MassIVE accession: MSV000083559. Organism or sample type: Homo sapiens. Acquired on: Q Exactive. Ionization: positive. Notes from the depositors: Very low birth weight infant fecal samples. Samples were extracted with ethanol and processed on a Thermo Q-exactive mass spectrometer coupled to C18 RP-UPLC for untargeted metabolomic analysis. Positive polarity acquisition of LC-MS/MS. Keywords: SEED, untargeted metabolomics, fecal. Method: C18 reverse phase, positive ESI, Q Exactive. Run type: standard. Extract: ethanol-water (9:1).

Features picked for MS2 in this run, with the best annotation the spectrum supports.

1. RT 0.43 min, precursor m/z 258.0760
[214.0863, 100] [C13H12NO2+ (CO2 lost)] [258.0760, 29] [C14H12NO4+ precursor] [215.0900, 15] [212.0710, 4] [C13H10NO2+ (CH2O2 lost)]
What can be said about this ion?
Best ion formula, uncertain: C14H12NO4+.

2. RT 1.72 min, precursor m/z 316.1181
[149.0599, 100] [C9H9O2+] [240.1019, 58] [C15H14NO2+ (C2H4O3 lost)] [272.1280, 41] [C16H18NO3+ (CO2 lost)] [105.0336, 18] [C7H5O+] [316.1178, 13] [C17H18NO5+ precursor] [150.0634, 12] [241.1053, 9] [273.1318, 9] [212.1077, 5] [C14H14NO+] [298.1067, 2]
Best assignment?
C17H18NO5+; most likely C17H17NO5 as [M+H]+. No structure assigned.

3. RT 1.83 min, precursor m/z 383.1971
[178.0864, 100] [C10H12NO2+] [383.1975, 32] [C22H27N2O4+ precursor] [181.1099, 11] [C10H15NO2+•] [192.1018, 5] [C11H14NO2+] [340.1750, 5] [164.1073, 4] [C10H14NO+] [179.0894, 4] [166.0869, 4] [338.1601, 3] [366.1558, 3] [320.1490, 2] [156.9882, 2] [71.0947, 2]
Best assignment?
Composition C22H27N2O4+; not identified further. Another ion of the same compound would help confirm this.

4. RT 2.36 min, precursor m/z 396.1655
[368.1709, 100] [C18H26NO7+ (CO lost)] [204.1022, 53] [C12H14NO2+] [250.1075, 35] [C13H16NO4+] [186.0914, 33] [C12H12NO+] [222.1127, 32] [C12H16NO3+] [350.1606, 29] [C18H24NO6+ (CH2O2 lost)] [300.0865, 29] [C16H14NO5+ (C3H12O3 lost)] [178.0865, 28] [C10H12NO2+] [369.1747, 23] [396.1653, 19] [C19H26NO8+ precursor] [346.1298, 17] [C18H20NO6+ (CH6O2 lost)] [188.1069, 16] [C12H14NO+] [332.1125, 16] [C17H18NO6+ (C2H8O2 lost)] [318.0977, 15] [C16H16NO6+ (C3H10O2 lost)] [176.1074, 14] [C11H14NO+] [256.0977, 13] [228.1023, 13] [C14H14NO2+] [334.1654, 12] [C18H24NO5+ (CH2O3 lost)] [205.1076, 11] [304.1173, 10] [C16H18NO5+ (C3H8O3 lost)] [306.1322, 9] [C16H20NO5+ (C3H6O3 lost)] [378.1560, 9] [C19H24NO7+ (H2O lost)]
Identity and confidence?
C19H26NO8+; most likely C19H25NO8 as [M+H]+. No structure assigned.

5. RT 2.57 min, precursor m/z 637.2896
[292.1690, 100] [C20H22NO+] [84.0808, 28] [C5H10N+] [311.0800, 14] [293.1734, 13] [312.8532, 7] [229.1006, 7] [553.4541, 7] [213.0646, 6] [C10H8F3N2+]
What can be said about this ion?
Formula only (level 4): C36H39F3N2O5, [M+H]+.

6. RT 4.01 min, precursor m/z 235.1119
[217.1014, 100] [C17H13+ (H2O lost)] [235.1118, 54] [C17H15O+ precursor] [218.1050, 22] [57.0704, 8] [91.0543, 8] [C7H7+] [202.0773, 7] [179.1065, 7] [170.9576, 6] [193.1010, 5] [C15H13+ (C2H2O lost)] [152.9475, 3] [105.0333, 3]
Best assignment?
C17H15O+; most likely C17H14O as [M+H]+. No structure assigned.
Structure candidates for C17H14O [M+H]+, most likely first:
  CC(=O)C1c2ccccc2C=Cc2ccccc21 0.43
  CC12CC(=O)C(c3ccccc31)c1ccccc12 0.08
  CC(=O)C12CC(c3ccccc31)c1ccccc12 0.05
  CC(=O)c1ccccc1C1C=Cc2ccccc21 (in silico) 0.03
  something else 0.41

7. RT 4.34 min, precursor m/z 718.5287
[89.0598, 100] [C4H9O2+] [133.0858, 56] [C6H13O3+] [85.1013, 24] [C6H13+] [57.0704, 22] [C4H9+] [177.1124, 11] [C8H17O4+] [71.0861, 10] [C5H11+] [117.0911, 8] [C6H13O2+] [87.0442, 8] [C4H7O2+] [372.7817, 7] [243.2312, 6] [C15H31O2+] [167.9787, 6]
Best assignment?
C35H76NO13+; most likely C35H72O13 as [M+NH4]+. No structure assigned.
Structure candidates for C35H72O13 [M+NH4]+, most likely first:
  CCCCCCCCCCCOCCOCCOCCOCCOCCOCCOCCOCCOCCOCCOCCOCCO 0.48
  something else 0.52

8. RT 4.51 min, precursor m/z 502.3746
[89.0598, 100] [133.0858, 67] [121.0648, 53] [C8H9O+] [165.0910, 44] [C10H13O2+] [71.0858, 42] [C5H11+] [359.2058, 32] [C18H31O7+] [291.2306, 31] [85.1013, 23] [C6H13+] [57.0704, 19] [C4H9+] [177.1123, 18] [247.2055, 15] [C17H27O+] [485.3461, 14] [C27H49O7+ (NH3 lost)] [147.0802, 12] [C10H11O+] [90.9767, 11] [486.3506, 6] [292.2354, 5] [87.0440, 5] [C4H7O2+] [271.1532, 5] [C14H23O5+] [209.1168, 4] [C12H17O3+] [122.0682, 3] [162.9978, 3] [163.1122, 3]
What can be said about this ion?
Composition C27H52NO7+; not identified further.

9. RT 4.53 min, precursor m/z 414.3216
[271.1535, 100] [C14H23O5+] [121.0648, 76] [C8H9O+] [89.0598, 66] [71.0858, 55] [C5H11+] [165.0910, 48] [C10H13O2+] [133.0859, 37] [85.1013, 34] [C6H13+] [57.0704, 21] [C4H9+] [119.0853, 21] [C9H11+] [90.9766, 21] [272.1577, 17] [80.9480, 14] [397.2940, 13] [C23H41O5+ (NH3 lost)] [209.1173, 11] [C12H17O3+] [220.9357, 6] [345.2378, 5] [177.1113, 5] [93.0700, 5] [C7H9+] [247.2065, 4] [166.0947, 4] [291.2307, 4] [295.7742, 3]
Which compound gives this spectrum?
Composition C23H44NO5+; not identified further.

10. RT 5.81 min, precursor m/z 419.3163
[71.0859, 100] [C5H11+] [149.0235, 84] [C8H5O3+] [85.1014, 68] [C6H13+] [57.0704, 53] [C4H9+] [72.0893, 8] [277.3487, 5] [58.0715, 4] [305.9311, 4] [89.0596, 4] [97.0651, 4]
Which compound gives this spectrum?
Formula C26H42O4 ([M+H]+), rings plus double bonds: 6. No structure assigned.
